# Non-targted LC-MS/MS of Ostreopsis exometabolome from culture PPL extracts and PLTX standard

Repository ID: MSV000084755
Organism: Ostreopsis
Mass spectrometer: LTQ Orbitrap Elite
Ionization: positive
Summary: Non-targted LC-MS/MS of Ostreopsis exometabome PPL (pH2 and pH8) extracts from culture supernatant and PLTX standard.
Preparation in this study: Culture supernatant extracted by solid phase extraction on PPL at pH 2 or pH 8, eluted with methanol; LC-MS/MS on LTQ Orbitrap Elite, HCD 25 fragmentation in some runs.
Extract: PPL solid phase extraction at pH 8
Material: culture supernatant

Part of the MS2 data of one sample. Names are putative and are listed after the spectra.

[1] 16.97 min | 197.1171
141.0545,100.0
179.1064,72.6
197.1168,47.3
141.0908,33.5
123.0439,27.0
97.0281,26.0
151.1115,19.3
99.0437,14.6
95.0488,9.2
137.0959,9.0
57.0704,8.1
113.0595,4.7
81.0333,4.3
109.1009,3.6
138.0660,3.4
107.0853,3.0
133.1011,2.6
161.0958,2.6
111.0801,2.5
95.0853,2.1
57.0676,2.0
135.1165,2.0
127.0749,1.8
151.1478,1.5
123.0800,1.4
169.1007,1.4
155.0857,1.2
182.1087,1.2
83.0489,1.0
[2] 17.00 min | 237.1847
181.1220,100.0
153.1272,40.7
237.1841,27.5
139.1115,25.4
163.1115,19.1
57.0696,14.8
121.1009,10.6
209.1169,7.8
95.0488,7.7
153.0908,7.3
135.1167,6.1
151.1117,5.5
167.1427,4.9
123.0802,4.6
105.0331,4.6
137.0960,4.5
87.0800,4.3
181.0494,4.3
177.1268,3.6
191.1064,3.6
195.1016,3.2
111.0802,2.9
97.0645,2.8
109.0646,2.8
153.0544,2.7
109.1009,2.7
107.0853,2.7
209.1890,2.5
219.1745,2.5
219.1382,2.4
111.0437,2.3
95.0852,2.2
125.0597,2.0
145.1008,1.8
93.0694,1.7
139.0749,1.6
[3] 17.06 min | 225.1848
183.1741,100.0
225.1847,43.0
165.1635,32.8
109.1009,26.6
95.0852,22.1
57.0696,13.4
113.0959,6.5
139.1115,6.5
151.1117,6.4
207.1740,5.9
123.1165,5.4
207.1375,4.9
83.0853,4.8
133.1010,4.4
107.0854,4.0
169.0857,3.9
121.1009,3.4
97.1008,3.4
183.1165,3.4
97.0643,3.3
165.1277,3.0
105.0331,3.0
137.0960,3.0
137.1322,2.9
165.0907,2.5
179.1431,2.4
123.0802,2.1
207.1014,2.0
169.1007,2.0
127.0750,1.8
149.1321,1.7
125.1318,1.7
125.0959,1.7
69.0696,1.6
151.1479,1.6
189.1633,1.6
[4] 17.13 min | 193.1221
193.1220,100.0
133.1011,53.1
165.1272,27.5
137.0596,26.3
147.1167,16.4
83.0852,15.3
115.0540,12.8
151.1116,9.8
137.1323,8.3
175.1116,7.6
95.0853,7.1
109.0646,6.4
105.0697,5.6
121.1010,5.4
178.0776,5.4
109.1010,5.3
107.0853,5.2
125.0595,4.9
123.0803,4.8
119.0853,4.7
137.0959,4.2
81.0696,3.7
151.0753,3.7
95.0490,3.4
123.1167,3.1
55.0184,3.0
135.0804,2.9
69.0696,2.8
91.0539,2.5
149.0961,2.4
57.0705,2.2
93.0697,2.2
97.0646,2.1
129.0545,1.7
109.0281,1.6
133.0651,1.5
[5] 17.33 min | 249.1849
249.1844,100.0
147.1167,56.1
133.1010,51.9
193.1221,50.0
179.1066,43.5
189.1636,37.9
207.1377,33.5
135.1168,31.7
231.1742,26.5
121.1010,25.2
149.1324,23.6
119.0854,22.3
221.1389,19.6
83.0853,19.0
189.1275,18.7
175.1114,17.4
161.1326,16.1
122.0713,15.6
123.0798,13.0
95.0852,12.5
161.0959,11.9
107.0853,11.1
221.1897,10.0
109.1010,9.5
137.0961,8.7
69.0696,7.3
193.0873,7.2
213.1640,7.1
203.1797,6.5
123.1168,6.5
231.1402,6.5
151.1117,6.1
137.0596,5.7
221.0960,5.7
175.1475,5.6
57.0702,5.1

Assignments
1 (197.1171): The ion is C11H17O3+.
Peak formulas, by exact mass: 57.0704 = C4H9+; 81.0333 = C5H5O+; 95.0488 = C6H7O+; 97.0281 = C5H5O2+; 99.0437 = C5H7O2+; 113.0595 = C6H9O2+; 123.0439 = C7H7O2+; 137.0959 = C9H13O+; 141.0545 = C7H9O3+; 141.0908 = C8H13O2+; 151.1115 = C10H15O+; 179.1064 = C11H15O2+; 197.1168 = precursor
2 (237.1847): The ion is C15H25O2+. Estimated probability 1.00.
Peak formulas, by exact mass: 57.0696 = C4H9+; 87.0800 = C5H11O+; 95.0488 = C6H7O+; 105.0331 = C7H5O+; 121.1009 = C9H13+; 123.0802 = C8H11O+; 135.1167 = C10H15+; 137.0960 = C9H13O+; 139.1115 = C9H15O+; 151.1117 = C10H15O+; 153.0908 = C9H13O2+; 153.1272 = C10H17O+; 163.1115 = C11H15O+; 167.1427 = C11H19O+; 181.1220 = C11H17O2+; 237.1841 = precursor
3 (225.1848): The ion is C14H25O2+. Estimated probability 0.96.
Peak formulas, by exact mass: 57.0696 = C4H9+; 83.0853 = C6H11+; 95.0852 = C7H11+; 109.1009 = C8H13+; 113.0959 = C7H13O+; 123.1165 = C9H15+; 139.1115 = C9H15O+; 151.1117 = C10H15O+; 165.1635 = C12H21+; 183.1741 = C12H23O+; 207.1740 = C14H23O+; 225.1847 = precursor
4 (193.1221): The ion is C12H17O2+.
Peak formulas, by exact mass: 55.0184 = C3H3O+; 57.0705 = C4H9+; 69.0696 = C5H9+; 81.0696 = C6H9+; 83.0852 = C6H11+; 91.0539 = C7H7+; 93.0697 = C7H9+; 95.0490 = C6H7O+; 95.0853 = C7H11+; 97.0646 = C6H9O+; 105.0697 = C8H9+; 107.0853 = C8H11+; 109.0646 = C7H9O+; 109.1010 = C8H13+; 115.0540 = C9H7+; 119.0853 = C9H11+; 121.1010 = C9H13+; 123.0803 = C8H11O+; 123.1167 = C9H15+; 125.0595 = C7H9O2+; 133.1011 = C10H13+; 135.0804 = C9H11O+; 137.0596 = C8H9O2+; 137.0959 = C9H13O+; 137.1323 = C10H17+; 147.1167 = C11H15+; 149.0961 = C10H13O+; 151.0753 = C9H11O2+; 151.1116 = C10H15O+; 165.1272 = C11H17O+; 175.1116 = C12H15O+; 193.1220 = precursor
5 (249.1849): The ion is C16H25O2+.
Peak formulas, by exact mass: 57.0702 = C4H9+; 69.0696 = C5H9+; 83.0853 = C6H11+; 95.0852 = C7H11+; 107.0853 = C8H11+; 109.1010 = C8H13+; 119.0854 = C9H11+; 121.1010 = C9H13+; 123.0798 = C8H11O+; 123.1168 = C9H15+; 133.1010 = C10H13+; 135.1168 = C10H15+; 137.0596 = C8H9O2+; 137.0961 = C9H13O+; 147.1167 = C11H15+; 149.1324 = C11H17+; 151.1117 = C10H15O+; 161.0959 = C11H13O+; 161.1326 = C12H17+; 175.1114 = C12H15O+; 175.1475 = C13H19+; 179.1066 = C11H15O2+; 189.1275 = C13H17O+; 189.1636 = C14H21+; 193.1221 = C12H17O2+; 203.1797 = C15H23+; 207.1377 = C13H19O2+; 213.1640 = C16H21+; 221.1897 = C15H25O+; 231.1742 = C16H23O+; 249.1844 = precursor
